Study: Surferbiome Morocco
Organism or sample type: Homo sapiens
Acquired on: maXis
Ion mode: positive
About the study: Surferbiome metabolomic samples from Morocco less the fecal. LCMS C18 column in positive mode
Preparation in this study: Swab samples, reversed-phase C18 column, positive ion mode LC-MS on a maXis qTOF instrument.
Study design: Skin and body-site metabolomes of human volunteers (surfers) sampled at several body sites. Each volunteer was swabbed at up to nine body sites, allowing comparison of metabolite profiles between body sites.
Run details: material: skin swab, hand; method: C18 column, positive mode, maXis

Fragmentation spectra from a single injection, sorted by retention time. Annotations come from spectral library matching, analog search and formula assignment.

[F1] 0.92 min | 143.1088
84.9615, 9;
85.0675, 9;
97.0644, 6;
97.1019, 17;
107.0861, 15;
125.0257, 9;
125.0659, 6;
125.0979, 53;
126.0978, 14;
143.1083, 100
Composition C8H15O2+; not identified further.
Structure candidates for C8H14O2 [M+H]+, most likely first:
CCCC1CCCC(=O)O1 (9%)
4,6-dimethyloxepan-2-one, CC1COC(=O)CC(C)C1 (6%)
4,7-dimethyloxepan-2-one, CC1CCC(C)OC(=O)C1 (3%)
none of these (82%)
Assigned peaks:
97.0644 C6H9O+ (loss of C2H6O)
97.1019 C7H13+ (loss of CH2O2)
107.0861 C8H11+ (loss of 2 H2O)
125.0979 C8H13O+ (loss of H2O)
143.1083 precursor

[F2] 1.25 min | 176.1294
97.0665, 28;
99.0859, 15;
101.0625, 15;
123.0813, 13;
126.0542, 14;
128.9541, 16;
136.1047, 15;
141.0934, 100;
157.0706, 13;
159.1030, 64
Composition C8H18NO3+; not identified further.
Assigned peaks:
97.0665 C6H9O+ (loss of C2H9NO2)
123.0813 C8H11O+ (loss of 2 H2O + NH3)
141.0934 C8H13O2+ (loss of H2O + NH3)
159.1030 C8H15O3+ (loss of NH3)

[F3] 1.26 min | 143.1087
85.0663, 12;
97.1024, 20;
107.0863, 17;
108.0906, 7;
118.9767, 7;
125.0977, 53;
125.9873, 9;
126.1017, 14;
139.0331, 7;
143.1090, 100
Composition C8H15O2+; not identified further.
Structure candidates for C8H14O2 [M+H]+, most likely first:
CCCC1CCCC(=O)O1 (22%)
gamma-Octanolactone, CCCCC1CCC(=O)O1 (8%)
4,5,6-trimethyloxan-2-one, CC1CC(=O)OC(C)C1C (4%)
none of these (66%)
Assigned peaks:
85.0663 C5H9O+ (loss of C3H6O)
97.1024 C7H13+ (loss of CH2O2)
107.0863 C8H11+ (loss of 2 H2O)
125.0977 C8H13O+ (loss of H2O)
143.1090 precursor

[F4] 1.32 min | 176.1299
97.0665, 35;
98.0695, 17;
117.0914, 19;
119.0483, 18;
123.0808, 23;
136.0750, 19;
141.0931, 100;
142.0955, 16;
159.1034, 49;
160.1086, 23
Composition C8H18NO3+; not identified further.
Assigned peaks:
97.0665 C6H9O+ (loss of C2H9NO2)
117.0914 C6H13O2+ (loss of C2H5NO)
123.0808 C8H11O+ (loss of 2 H2O + NH3)
141.0931 C8H13O2+ (loss of H2O + NH3)
159.1034 C8H15O3+ (loss of NH3)

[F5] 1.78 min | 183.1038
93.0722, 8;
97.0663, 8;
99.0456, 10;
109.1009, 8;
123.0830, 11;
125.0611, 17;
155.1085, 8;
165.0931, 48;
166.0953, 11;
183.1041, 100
Composition C10H15O3+; not identified further.
Assigned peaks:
93.0722 C7H9+ (loss of C3H6O3)
97.0663 C6H9O+ (loss of C4H6O2)
99.0456 C5H7O2+ (loss of C5H8O)
109.1009 C8H13+ (loss of C2H2O3)
123.0830 C8H11O+ (loss of C2H4O2)
125.0611 C7H9O2+ (loss of C3H6O)
155.1085 C9H15O2+ (loss of CO)
165.0931 C10H13O2+ (loss of H2O)
183.1041 precursor

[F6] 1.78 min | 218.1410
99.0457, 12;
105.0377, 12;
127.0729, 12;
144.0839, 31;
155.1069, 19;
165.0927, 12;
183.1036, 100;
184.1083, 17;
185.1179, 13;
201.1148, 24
Likely formula C10H16O4 ([M+NH4]+, ion C10H20NO4+).
Structure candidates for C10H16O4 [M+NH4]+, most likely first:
6,9-dioxo-decanoic acid, CC(=O)CCC(=O)CCCCC(=O)O (22%)
none of these (78%)
Assigned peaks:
99.0457 C5H7O2+
155.1069 C9H15O2+ (loss of CH5NO2)
165.0927 C10H13O2+ (loss of 2 H2O + NH3)
183.1036 C10H15O3+ (loss of H2O + NH3)
201.1148 C10H17O4+ (loss of NH3)

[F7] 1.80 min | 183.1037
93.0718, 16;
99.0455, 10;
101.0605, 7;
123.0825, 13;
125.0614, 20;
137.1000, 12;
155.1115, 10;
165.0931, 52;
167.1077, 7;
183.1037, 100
Likely formula C10H14O3 ([M+H]+, ion C10H15O3+).
Assigned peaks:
93.0718 C7H9+ (loss of C3H6O3)
99.0455 C5H7O2+ (loss of C5H8O)
101.0605 C5H9O2+ (loss of C5H6O)
123.0825 C8H11O+ (loss of C2H4O2)
125.0614 C7H9O2+ (loss of C3H6O)
165.0931 C10H13O2+ (loss of H2O)
183.1037 precursor

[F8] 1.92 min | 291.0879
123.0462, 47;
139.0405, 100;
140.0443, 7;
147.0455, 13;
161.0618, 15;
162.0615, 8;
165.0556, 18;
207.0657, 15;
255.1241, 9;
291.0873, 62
Level 3: C15H14O6 | [M+H]+ | epicatechin or isomer | Oc1cc(O)c2c(c1)OC(c1ccc(O)c(O)c1)C(O)C2 The spectrum does not separate it from 3`,4,4`,5,7-Pentahydroxyflavan (Oc1cc(O)c2c(c1)OC(c1ccc(O)c(O)c1)CC2O).
Assigned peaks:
123.0462 C7H7O2+
139.0405 C7H7O3+
147.0455 C9H7O2+
161.0618 C10H9O2+
165.0556 C9H9O3+
207.0657 C11H11O4+ (loss of C4H4O2)
291.0873 precursor

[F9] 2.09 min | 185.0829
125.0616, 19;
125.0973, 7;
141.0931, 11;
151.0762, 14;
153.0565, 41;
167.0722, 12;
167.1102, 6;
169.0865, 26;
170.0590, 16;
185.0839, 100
Composition C9H13O4+; not identified further. Possibly formed in the source.
Assigned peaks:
125.0616 C7H9O2+ (loss of C2H4O2)
141.0931 C8H13O2+ (loss of CO2)
153.0565 C8H9O3+ (loss of CH4O)
167.0722 C9H11O3+ (loss of H2O)

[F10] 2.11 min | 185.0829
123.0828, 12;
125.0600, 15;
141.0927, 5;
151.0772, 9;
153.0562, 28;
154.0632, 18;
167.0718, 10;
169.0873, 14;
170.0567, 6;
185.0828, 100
Composition C9H13O4+; not identified further. Possibly formed in the source.
Assigned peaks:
123.0828 C8H11O+ (loss of CH2O3)
125.0600 C7H9O2+ (loss of C2H4O2)
141.0927 C8H13O2+ (loss of CO2)
153.0562 C8H9O3+ (loss of CH4O)
167.0718 C9H11O3+ (loss of H2O)
185.0828 precursor

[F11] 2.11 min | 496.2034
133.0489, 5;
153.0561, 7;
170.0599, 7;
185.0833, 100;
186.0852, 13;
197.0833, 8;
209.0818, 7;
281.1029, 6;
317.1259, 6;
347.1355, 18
Composition C20H34NO13+; not identified further.
Assigned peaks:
153.0561 C8H9O3+
170.0599 C11H8NO+
185.0833 C9H13O4+
197.0833 C10H13O4+
209.0818 C11H13O4+
317.1259 C14H21O8+
347.1355 C15H23O9+

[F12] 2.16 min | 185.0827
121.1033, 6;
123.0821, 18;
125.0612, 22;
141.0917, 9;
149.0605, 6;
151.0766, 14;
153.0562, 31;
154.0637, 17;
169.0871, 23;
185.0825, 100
Composition C9H13O4+; not identified further. Possibly formed in the source.
Assigned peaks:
123.0821 C8H11O+ (loss of CH2O3)
125.0612 C7H9O2+ (loss of C2H4O2)
141.0917 C8H13O2+ (loss of CO2)
149.0605 C9H9O2+ (loss of 2 H2O)
153.0562 C8H9O3+ (loss of CH4O)
185.0825 precursor

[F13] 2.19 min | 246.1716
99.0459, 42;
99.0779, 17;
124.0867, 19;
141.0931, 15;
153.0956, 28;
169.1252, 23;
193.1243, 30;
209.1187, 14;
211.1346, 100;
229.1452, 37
Composition C12H24NO4+; not identified further.
Assigned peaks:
99.0459 C5H7O2+
141.0931 C8H13O2+
169.1252 C10H17O2+ (loss of C2H7NO2)
193.1243 C12H17O2+ (loss of 2 H2O + NH3)
211.1346 C12H19O3+ (loss of H2O + NH3)
229.1452 C12H21O4+ (loss of NH3)

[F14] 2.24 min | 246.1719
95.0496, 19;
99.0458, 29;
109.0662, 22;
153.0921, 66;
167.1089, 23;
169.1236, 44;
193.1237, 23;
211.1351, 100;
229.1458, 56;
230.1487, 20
Likely formula C12H20O4 ([M+NH4]+, ion C12H24NO4+).
Assigned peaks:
95.0496 C6H7O+
99.0458 C5H7O2+
109.0662 C7H9O+
153.0921 C9H13O2+ (loss of C3H11NO2)
167.1089 C10H15O2+ (loss of C2H9NO2)
169.1236 C10H17O2+ (loss of C2H7NO2)
193.1237 C12H17O2+ (loss of 2 H2O + NH3)
211.1351 C12H19O3+ (loss of H2O + NH3)
229.1458 C12H21O4+ (loss of NH3)

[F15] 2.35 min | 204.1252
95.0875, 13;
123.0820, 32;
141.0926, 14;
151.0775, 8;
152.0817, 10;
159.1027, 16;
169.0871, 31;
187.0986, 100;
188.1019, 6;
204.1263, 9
Likely formula C9H14O4 ([M+NH4]+, ion C9H18NO4+).
Structure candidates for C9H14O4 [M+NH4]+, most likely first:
5-(2-Methylpropyl)tetrahydro-2-oxo-3-furancarboxylic acid, CC(C)CC1CC(C(=O)O)C(=O)O1 (12%)
5-Butyltetrahydro-2-oxo-3-furancarboxylic acid, CCCCC1CC(C(=O)O)C(=O)O1 (5%)
3-(Carboxymethyl)-2,2-dimethylcyclobutanecarboxylic acid, CC1(C)C(CC(=O)O)CC1C(=O)O (3%)
4-butyl-5-oxooxolane-2-carboxylic acid, CCCCC1CC(C(=O)O)OC1=O (3%)
none of these (77%)
Assigned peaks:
95.0875 C7H11+
123.0820 C8H11O+ (loss of CH7NO3)
141.0926 C8H13O2+ (loss of CH5NO2)
151.0775 C9H11O2+ (loss of 2 H2O + NH3)
159.1027 C8H15O3+ (loss of CH3NO)
169.0871 C9H13O3+ (loss of H2O + NH3)
187.0986 C9H15O4+ (loss of NH3)
204.1263 precursor

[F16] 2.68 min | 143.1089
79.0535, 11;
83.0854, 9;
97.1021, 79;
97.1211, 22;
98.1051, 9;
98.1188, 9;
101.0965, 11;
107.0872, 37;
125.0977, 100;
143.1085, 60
Composition C8H15O2+; not identified further. Class: Lactones. Possibly formed in the source.
Assigned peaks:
79.0535 C6H7+ (loss of C2H8O2)
83.0854 C6H11+ (loss of C2H4O2)
97.1021 C7H13+ (loss of CH2O2)
101.0965 C6H13O+ (loss of C2H2O)
107.0872 C8H11+ (loss of 2 H2O)
125.0977 C8H13O+ (loss of H2O)
143.1085 precursor

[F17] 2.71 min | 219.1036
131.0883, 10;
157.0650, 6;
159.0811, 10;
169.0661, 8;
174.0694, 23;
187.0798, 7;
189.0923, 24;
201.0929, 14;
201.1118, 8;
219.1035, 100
Composition C13H15O3+; not identified further.
Assigned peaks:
131.0883 C10H11+ (loss of C3H4O3)
157.0650 C11H9O+ (loss of C2H6O2)
159.0811 C11H11O+ (loss of C2H4O2)
169.0661 C12H9O+ (loss of CH6O2)
189.0923 C12H13O2+ (loss of CH2O)
201.0929 C13H13O2+ (loss of H2O)
219.1035 precursor

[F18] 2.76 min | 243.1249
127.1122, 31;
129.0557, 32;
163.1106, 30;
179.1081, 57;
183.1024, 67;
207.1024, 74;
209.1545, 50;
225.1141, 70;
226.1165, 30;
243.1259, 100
Composition C12H19O5+; not identified further.
Assigned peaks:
127.1122 C8H15O+
129.0557 C6H9O3+
179.1081 C11H15O2+ (loss of CH2O2 + H2O)
183.1024 C10H15O3+ (loss of C2H4O2)
207.1024 C12H15O3+ (loss of 2 H2O)
225.1141 C12H17O4+ (loss of H2O)
243.1259 precursor

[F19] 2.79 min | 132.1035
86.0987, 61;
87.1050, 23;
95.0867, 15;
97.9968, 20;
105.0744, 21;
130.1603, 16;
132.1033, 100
Likely formula C6H13NO2 ([M+H]+, ion C6H14NO2+). Class: Carboxylic acids and derivatives.
Structure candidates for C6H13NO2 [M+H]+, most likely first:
Leucine, CC(C)CC(N)C(=O)O (26%)
Isoleucine, CCC(C)C(N)C(=O)O (6%)
none of these (68%)
Assigned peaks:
86.0987 C5H12N+ (loss of CH2O2)
132.1033 precursor

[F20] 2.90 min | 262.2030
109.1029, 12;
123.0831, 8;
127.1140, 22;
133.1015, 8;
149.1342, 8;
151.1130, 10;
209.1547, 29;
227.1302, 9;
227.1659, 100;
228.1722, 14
Likely formula C13H24O4 ([M+NH4]+, ion C13H28NO4+).
Assigned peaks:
109.1029 C8H13+
123.0831 C8H11O+
127.1140 C8H15O+
133.1015 C10H13+
149.1342 C11H17+
151.1130 C10H15O+
209.1547 C13H21O2+ (loss of 2 H2O + NH3)
227.1659 C13H23O3+ (loss of H2O + NH3)

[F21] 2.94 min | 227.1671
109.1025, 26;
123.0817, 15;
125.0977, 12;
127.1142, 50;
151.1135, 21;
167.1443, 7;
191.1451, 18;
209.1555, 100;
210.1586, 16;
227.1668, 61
Composition C13H23O3+; not identified further.
Assigned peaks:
109.1025 C8H13+
123.0817 C8H11O+
125.0977 C8H13O+
127.1142 C8H15O+
151.1135 C10H15O+ (loss of C3H8O2)
167.1443 C11H19O+ (loss of C2H4O2)
191.1451 C13H19O+ (loss of 2 H2O)
209.1555 C13H21O2+ (loss of H2O)
227.1668 precursor

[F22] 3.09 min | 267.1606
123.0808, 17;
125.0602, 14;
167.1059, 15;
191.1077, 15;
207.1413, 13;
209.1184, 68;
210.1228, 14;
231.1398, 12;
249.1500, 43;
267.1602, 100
Composition C15H23O4+; not identified further.
Assigned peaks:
123.0808 C8H11O+
125.0602 C7H9O2+
191.1077 C12H15O2+ (loss of C3H8O2)
207.1413 C13H19O2+ (loss of C2H4O2)
209.1184 C12H17O3+ (loss of C3H6O)
231.1398 C15H19O2+ (loss of 2 H2O)
249.1500 C15H21O3+ (loss of H2O)
267.1602 precursor

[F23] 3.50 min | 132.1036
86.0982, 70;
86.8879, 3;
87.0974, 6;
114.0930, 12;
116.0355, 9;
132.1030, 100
Likely formula C6H13NO2 ([M+H]+, ion C6H14NO2+).
Structure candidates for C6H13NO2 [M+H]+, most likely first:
Isoleucine, CCC(C)C(N)C(=O)O (26%)
none of these (74%)
Assigned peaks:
86.0982 C5H12N+ (loss of CH2O2)
114.0930 C6H12NO+ (loss of H2O)
132.1030 precursor

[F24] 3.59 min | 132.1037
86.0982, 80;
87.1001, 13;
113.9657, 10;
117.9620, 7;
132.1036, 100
Likely formula C6H13NO2 ([M+H]+, ion C6H14NO2+). Class: Carboxylic acids and derivatives.
Structure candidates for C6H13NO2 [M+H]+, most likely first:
Leucine, CC(C)CC(N)C(=O)O (44%)
Isoleucine, CCC(C)C(N)C(=O)O (7%)
none of these (49%)
Assigned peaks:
86.0982 C5H12N+ (loss of CH2O2)
132.1036 precursor

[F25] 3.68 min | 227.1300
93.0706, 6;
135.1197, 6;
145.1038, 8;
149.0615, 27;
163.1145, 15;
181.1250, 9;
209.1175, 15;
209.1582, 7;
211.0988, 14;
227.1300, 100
Composition C12H19O4+; not identified further.
Assigned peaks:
93.0706 C7H9+
135.1197 C10H15+ (loss of C2H4O4)
145.1038 C11H13+ (loss of CH6O4)
149.0615 C9H9O2+ (loss of C3H10O2)
163.1145 C11H15O+ (loss of CH2O2 + H2O)
181.1250 C11H17O2+ (loss of CH2O2)
209.1175 C12H17O3+ (loss of H2O)
211.0988 C11H15O4+ (loss of CH4)
227.1300 precursor

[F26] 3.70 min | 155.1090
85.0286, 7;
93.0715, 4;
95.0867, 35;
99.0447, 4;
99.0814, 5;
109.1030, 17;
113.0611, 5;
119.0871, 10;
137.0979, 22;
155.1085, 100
Composition C9H15O2+; not identified further.
Assigned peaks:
85.0286 C4H5O2+ (loss of C5H10)
93.0715 C7H9+ (loss of C2H6O2)
95.0867 C7H11+ (loss of C2H4O2)
99.0447 C5H7O2+ (loss of C4H8)
99.0814 C6H11O+ (loss of C3H4O)
109.1030 C8H13+ (loss of CH2O2)
113.0611 C6H9O2+ (loss of C3H6)
119.0871 C9H11+ (loss of 2 H2O)
137.0979 C9H13O+ (loss of H2O)
155.1085 precursor

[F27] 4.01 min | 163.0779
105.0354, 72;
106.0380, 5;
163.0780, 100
Composition C10H11O2+; not identified further. Possibly formed in the source.
Assigned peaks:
105.0354 C7H5O+ (loss of C3H6O)
163.0780 precursor

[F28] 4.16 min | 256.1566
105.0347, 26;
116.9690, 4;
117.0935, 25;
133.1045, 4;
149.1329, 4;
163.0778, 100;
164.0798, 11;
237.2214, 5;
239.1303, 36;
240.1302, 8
Likely formula C13H18O4 ([M+NH4]+, ion C13H22NO4+). Class: Benzene and substituted derivatives.
Assigned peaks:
105.0347 C7H5O+
117.0935 C6H13O2+
163.0778 C10H11O2+ (loss of C3H11NO2)
239.1303 C13H19O4+ (loss of NH3)

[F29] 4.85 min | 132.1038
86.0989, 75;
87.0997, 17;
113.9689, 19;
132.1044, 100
Likely formula C6H13NO2 ([M+H]+, ion C6H14NO2+). Class: Carboxylic acids and derivatives.
Structure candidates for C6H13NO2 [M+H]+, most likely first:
Leucine, CC(C)CC(N)C(=O)O (44%)
Isoleucine, CCC(C)C(N)C(=O)O (7%)
none of these (49%)
Assigned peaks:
86.0989 C5H12N+ (loss of CH2O2)
132.1044 precursor

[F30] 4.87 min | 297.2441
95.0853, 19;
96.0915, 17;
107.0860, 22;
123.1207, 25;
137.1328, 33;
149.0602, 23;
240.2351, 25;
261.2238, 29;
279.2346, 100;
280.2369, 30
Composition C18H33O3+; not identified further.
Assigned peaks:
95.0853 C7H11+
107.0860 C8H11+
137.1328 C10H17+
261.2238 C18H29O+ (loss of 2 H2O)
279.2346 C18H31O2+ (loss of H2O)
